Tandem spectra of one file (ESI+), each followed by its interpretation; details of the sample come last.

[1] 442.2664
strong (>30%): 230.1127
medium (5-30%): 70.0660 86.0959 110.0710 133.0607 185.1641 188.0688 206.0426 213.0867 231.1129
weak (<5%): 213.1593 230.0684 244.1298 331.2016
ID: Likely formula C20H35N5O6 ([M+H]+, ion C20H36N5O6+). Elutes at 1.0 min.
Candidates for C20H35N5O6 [M+H]+, with the chance of each: 0.10 CCC(C)C(N)C(=O)NC(C(=O)N1CCCC1C(=O)NC(CC(N)=O)C(=O)O)C(C)C (in silico) | 0.07 CC(C)CC(N)C(=O)NC(C(=O)N1CCCC1C(=O)NC(CC(N)=O)C(=O)O)C(C)C (in silico) | 0.83 not listed

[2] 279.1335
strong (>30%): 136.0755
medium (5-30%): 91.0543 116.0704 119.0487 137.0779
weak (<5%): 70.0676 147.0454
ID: tyrosyl-proline, C14H18N2O4, [M+H]+, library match (level 2). SMILES C(N)(Cc1ccc(O)cc1)C(=O)N1CCCC1C(=O)O. Elutes at 0.7 min.

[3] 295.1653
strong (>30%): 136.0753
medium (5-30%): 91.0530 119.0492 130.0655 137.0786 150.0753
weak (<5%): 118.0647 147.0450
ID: H-Tyr-Leu-OH, CC(C)CC(NC(=O)C(N)Cc1ccc(O)cc1)C(=O)O or a close isomer (C15H22N2O4, [M+H]+). Class: Carboxylic acids and derivatives. Elutes at 2.1 min.
Candidates for C15H22N2O4 [M+H]+, with the chance of each: 0.40 H-Tyr-Leu-OH, CC(C)CC(NC(=O)C(N)Cc1ccc(O)cc1)C(=O)O | 0.09 H-Tyr-Ile-OH, CCC(C)C(NC(=O)C(N)Cc1ccc(O)cc1)C(=O)O | 0.51 not listed

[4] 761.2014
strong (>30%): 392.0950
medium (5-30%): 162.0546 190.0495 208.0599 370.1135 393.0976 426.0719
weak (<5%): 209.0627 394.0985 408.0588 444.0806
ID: The ion is C32H38N2NaO18+. This ion alone may not settle the call. Elutes at 1.5 min.

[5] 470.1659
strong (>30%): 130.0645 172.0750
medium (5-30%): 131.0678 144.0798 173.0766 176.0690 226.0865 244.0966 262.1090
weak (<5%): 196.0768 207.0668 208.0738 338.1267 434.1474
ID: Likely formula C21H27NO11 ([M+H]+, ion C21H28NO11+). Elutes at 2.6 min.
Candidates for C21H27NO11 [M+H]+, with the chance of each: 0.09 O=C(Cc1cn(C2OC(CO)C(O)C2O)c2ccccc12)OCC1OC(O)C(O)C(O)C1O (in silico) | 0.04 O=C(O)Cc1cn(C2OCC(O)C(O)C2OC2OC(CO)C(O)C(O)C2O)c2ccccc12 | 0.03 O=C(Cc1cn(C2OC(CO)C(O)C2O)c2ccccc12)OC1OC(CO)C(O)C(O)C1O (in silico) | 0.84 not listed

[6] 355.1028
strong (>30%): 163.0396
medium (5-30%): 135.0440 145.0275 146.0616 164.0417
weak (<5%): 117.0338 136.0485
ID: [M+H]+ of Chlorogenic Acid (C16H18O9); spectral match. O=C(C=Cc1ccc(O)c(O)c1)OC1CC(O)(C(=O)O)CC(O)C1O Could also be Cryptochlorogenic acid (O=C(C=Cc1ccc(O)c(O)c1)OC1C(O)CC(O)(C(=O)O)CC1O). Belongs to Organooxygen compounds. Elutes at 2.2 min.

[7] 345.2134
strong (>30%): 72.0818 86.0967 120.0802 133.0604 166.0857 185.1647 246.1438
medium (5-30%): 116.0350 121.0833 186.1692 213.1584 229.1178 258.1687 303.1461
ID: Likely formula C15H28N4O5 ([M+H]+, ion C15H29N4O5+). Class: Polypeptides. Elutes at 0.5 min.
Candidates for C15H28N4O5 [M+H]+, with the chance of each: 0.07 Val-Leu-Asn, CC(C)CC(NC(=O)C(N)C(C)C)C(=O)NC(CC(N)=O)C(=O)O | 0.04 Val-Ile-Asn, CCC(C)C(NC(=O)C(N)C(C)C)C(=O)NC(CC(N)=O)C(=O)O | 0.89 not listed

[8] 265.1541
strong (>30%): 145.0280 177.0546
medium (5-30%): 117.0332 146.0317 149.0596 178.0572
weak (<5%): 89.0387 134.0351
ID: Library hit: Feruloylputrescine; C14H20N2O3; [M+H]+; COc1cc(C=CC(=O)NCCCCN)ccc1O. Class: Cinnamic acids and derivatives. Elutes at 2.0 min.

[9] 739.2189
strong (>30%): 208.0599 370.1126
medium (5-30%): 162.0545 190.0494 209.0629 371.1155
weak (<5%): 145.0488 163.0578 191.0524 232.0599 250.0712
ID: The ion is C32H39N2O18+. Elutes at 1.4 min.

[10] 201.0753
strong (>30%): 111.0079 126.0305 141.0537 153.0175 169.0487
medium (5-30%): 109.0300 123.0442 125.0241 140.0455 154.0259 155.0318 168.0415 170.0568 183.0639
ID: The ion is C9H13O5+. Elutes at 2.5 min.

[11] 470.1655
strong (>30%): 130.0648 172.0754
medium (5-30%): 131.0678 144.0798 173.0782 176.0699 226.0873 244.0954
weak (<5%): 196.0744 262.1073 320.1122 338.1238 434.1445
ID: Likely formula C21H27NO11 ([M+H]+, ion C21H28NO11+). Elutes at 1.4 min.
Candidates for C21H27NO11 [M+H]+, with the chance of each: 0.09 O=C(Cc1cn(C2OC(CO)C(O)C2O)c2ccccc12)OCC1OC(O)C(O)C(O)C1O (in silico) | 0.04 O=C(O)Cc1cn(C2OCC(O)C(O)C2OC2OC(CO)C(O)C(O)C2O)c2ccccc12 | 0.03 O=C(Cc1cn(C2OC(CO)C(O)C2O)c2ccccc12)OC1OC(CO)C(O)C(O)C1O (in silico) | 0.84 not listed

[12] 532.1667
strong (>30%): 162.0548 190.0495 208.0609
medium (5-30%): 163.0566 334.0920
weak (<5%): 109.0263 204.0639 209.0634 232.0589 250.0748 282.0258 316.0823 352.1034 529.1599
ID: Likely formula C22H29NO14 ([M+H]+, ion C22H30NO14+). Elutes at 1.7 min.

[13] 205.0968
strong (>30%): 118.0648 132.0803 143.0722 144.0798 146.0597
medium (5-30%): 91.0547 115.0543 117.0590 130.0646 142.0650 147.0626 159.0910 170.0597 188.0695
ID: Putatively Tryptophan (C11H12N2O2, [M+H]+): NC(Cc1c[nH]c2ccccc12)C(=O)O. Belongs to Organoheterocyclic compounds > Indoles and derivatives. Elutes at 0.9 min.

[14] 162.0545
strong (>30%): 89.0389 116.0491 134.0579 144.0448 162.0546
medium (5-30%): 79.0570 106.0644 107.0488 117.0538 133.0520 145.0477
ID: The ion is C9H8NO2+. Class: Quinolines and derivatives. May be an in-source fragment. Elutes at 1.4 min.

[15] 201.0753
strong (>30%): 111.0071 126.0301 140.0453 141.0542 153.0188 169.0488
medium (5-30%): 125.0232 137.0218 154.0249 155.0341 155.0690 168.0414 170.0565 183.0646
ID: The ion is C9H13O5+. Elutes at 2.5 min.

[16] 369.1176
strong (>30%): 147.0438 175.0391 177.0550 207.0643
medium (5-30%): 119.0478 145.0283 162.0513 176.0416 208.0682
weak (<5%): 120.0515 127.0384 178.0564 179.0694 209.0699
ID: The ion is C17H21O9+. Class: Cinnamic acids and derivatives. Elutes at 2.4 min.

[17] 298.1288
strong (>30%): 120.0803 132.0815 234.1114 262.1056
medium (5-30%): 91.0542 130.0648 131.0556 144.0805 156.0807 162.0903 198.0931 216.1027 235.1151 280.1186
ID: Likely formula C14H19NO6 ([M+H]+, ion C14H20NO6+). Class: Carboxylic acids and derivatives. Elutes at 0.6 min.
Candidates for C14H19NO6 [M+H]+, with the chance of each: 0.28 O=C(O)C(Cc1ccccc1)NCC1(O)OCC(O)C1O | 0.05 O=CC(NC(Cc1ccccc1)C(=O)O)C(O)C(O)CO (in silico) | 0.03 O=C(O)C(Cc1ccccc1)N=CC(O)C(O)C(O)CO (in silico) | 0.64 not listed

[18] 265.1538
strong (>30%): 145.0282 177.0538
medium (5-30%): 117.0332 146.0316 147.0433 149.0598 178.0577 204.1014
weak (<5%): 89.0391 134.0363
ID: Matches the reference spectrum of Feruloylputrescine. Formula C14H20N2O3, ion [M+H]+, structure COc1cc(C=CC(=O)NCCCCN)ccc1O. Class: Cinnamic acids and derivatives. Elutes at 1.1 min.

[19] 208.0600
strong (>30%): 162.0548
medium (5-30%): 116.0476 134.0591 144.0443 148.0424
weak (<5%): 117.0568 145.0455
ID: The ion is C10H10NO4+. Class: Indoles and derivatives. Elutes at 1.4 min.

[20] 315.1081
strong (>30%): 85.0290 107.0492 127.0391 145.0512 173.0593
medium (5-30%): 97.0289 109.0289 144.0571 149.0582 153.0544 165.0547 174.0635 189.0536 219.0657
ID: Likely formula C14H18O8 ([M+H]+, ion C14H19O8+). Class: Organooxygen compounds. Elutes at 0.8 min.

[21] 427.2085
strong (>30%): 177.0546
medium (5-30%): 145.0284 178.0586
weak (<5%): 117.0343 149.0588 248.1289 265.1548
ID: Likely formula C20H30N2O8 ([M+H]+, ion C20H31N2O8+). Class: Cinnamic acids and derivatives. Elutes at 0.8 min.
Candidates for C20H30N2O8 [M+H]+, with the chance of each: 0.21 COc1cc(C=CC(=O)NCCCCNCC(=O)C(O)C(O)C(O)CO)ccc1O (in silico) | 0.79 not listed

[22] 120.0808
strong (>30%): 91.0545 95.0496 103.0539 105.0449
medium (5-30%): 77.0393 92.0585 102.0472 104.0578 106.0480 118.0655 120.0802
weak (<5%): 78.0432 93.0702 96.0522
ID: The ion is C8H10N+. Elutes at 0.5 min.

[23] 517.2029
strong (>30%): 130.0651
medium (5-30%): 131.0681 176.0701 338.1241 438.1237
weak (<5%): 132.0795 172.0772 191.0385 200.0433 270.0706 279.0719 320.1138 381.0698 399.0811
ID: Likely formula C22H29NO12 ([M+NH4]+, ion C22H33N2O12+). Elutes at 2.0 min.
Candidates for C22H29NO12 [M+NH4]+, with the chance of each: 0.10 O=C(Cc1c[nH]c2ccccc12)OC1C(O)C(O)C(O)C(OC2OC(CO)C(O)C(O)C2O)C1O | 0.06 O=C(Cc1c[nH]c2ccccc12)OC1C(O)C(O)C(OC2OC(CO)C(O)C(O)C2O)C(O)C1O | 0.84 not listed

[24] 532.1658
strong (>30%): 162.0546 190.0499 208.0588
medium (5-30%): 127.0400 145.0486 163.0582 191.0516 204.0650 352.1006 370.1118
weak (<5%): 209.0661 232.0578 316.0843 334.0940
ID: Likely formula C22H29NO14 ([M+H]+, ion C22H30NO14+). Elutes at 0.9 min.

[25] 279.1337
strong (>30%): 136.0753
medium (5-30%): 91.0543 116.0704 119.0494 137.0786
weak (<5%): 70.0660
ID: C14H18N2O4, seen as [M+H]+. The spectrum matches tyrosyl-proline, NC(Cc1ccc(O)cc1)C(=O)N1CCCC1C(=O)O (MSI level 2). Elutes at 0.7 min.

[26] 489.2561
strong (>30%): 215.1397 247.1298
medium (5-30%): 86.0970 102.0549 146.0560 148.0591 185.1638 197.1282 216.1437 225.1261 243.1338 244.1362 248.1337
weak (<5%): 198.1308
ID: Likely formula C21H36N4O9 ([M+H]+, ion C21H37N4O9+). Class: Polypeptides. Elutes at 1.6 min.

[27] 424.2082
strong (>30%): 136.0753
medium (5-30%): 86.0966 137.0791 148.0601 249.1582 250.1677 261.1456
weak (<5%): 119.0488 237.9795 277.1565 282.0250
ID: Likely formula C20H29N3O7 ([M+H]+, ion C20H30N3O7+). Elutes at 1.5 min.
Candidates for C20H29N3O7 [M+H]+, with the chance of each: 0.49 Tyr-Leu-Glu, CC(C)CC(NC(=O)C(N)Cc1ccc(O)cc1)C(=O)NC(CCC(=O)O)C(=O)O | 0.05 Tyr-Ile-Glu, CCC(C)C(NC(=O)C(N)Cc1ccc(O)cc1)C(=O)NC(CCC(=O)O)C(=O)O | 0.46 not listed

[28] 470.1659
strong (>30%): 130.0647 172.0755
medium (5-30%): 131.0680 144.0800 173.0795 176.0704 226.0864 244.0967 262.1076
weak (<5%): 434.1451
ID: Likely formula C21H27NO11 ([M+H]+, ion C21H28NO11+). Elutes at 2.7 min.
Candidates for C21H27NO11 [M+H]+, with the chance of each: 0.09 O=C(Cc1cn(C2OC(CO)C(O)C2O)c2ccccc12)OCC1OC(O)C(O)C(O)C1O (in silico) | 0.04 O=C(O)Cc1cn(C2OCC(O)C(O)C2OC2OC(CO)C(O)C(O)C2O)c2ccccc12 | 0.03 O=C(Cc1cn(C2OC(CO)C(O)C2O)c2ccccc12)OC1OC(CO)C(O)C(O)C1O (in silico) | 0.84 not listed

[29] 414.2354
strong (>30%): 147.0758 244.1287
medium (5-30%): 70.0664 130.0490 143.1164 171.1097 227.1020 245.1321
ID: Likely formula C18H31N5O6 ([M+H]+, ion C18H32N5O6+). Class: Polypeptides. Elutes at 1.3 min.
Candidates for C18H31N5O6 [M+H]+, with the chance of each: 0.11 CCC(C)C(NC(=O)CN)C(=O)N1CCCC1C(=O)NC(CCC(N)=O)C(=O)O (in silico) | 0.05 CC(C)CC(NC(=O)CN)C(=O)N1CCCC1C(=O)NC(CCC(N)=O)C(=O)O (in silico) | 0.84 not listed

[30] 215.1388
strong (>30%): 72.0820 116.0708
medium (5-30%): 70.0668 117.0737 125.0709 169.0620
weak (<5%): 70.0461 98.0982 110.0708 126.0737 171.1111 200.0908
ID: Level 2: Valylproline | C10H18N2O3 | [M+H]+ | C(=O)(C(N)C(C)C)N1CCCC1C(=O)O. Class: Organic acids and derivatives / Carboxylic acids and derivatives. Elutes at 0.4 min.

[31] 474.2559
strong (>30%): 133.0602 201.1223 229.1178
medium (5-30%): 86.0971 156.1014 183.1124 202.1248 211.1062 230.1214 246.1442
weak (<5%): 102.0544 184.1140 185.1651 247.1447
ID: The ion is C20H36N5O8+. Elutes at 1.0 min.

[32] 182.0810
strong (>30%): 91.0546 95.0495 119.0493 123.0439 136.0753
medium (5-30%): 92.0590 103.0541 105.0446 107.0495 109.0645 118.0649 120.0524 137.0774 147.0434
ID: [M+H]+, C9H11NO3, NC(Cc1ccc(O)cc1)C(=O)O, Tyrosine [level 2]. Elutes at 0.4 min.

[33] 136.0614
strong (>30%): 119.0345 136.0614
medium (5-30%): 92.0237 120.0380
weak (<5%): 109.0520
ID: The ion is C5H6N5+. Elutes at 1.1 min.

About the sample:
Source given for the study: food metagenome
Mass spectrometer: maXis
Study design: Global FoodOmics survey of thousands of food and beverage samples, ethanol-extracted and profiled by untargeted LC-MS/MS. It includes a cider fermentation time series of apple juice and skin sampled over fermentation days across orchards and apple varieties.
Run details: material: food; method: C18 reverse phase, positive ESI, maXis Impact HD
Project: GFOP - Food - Plate1-26;28
Tags: Food, Global FoodOmics, GFOP, Beverage
MassIVE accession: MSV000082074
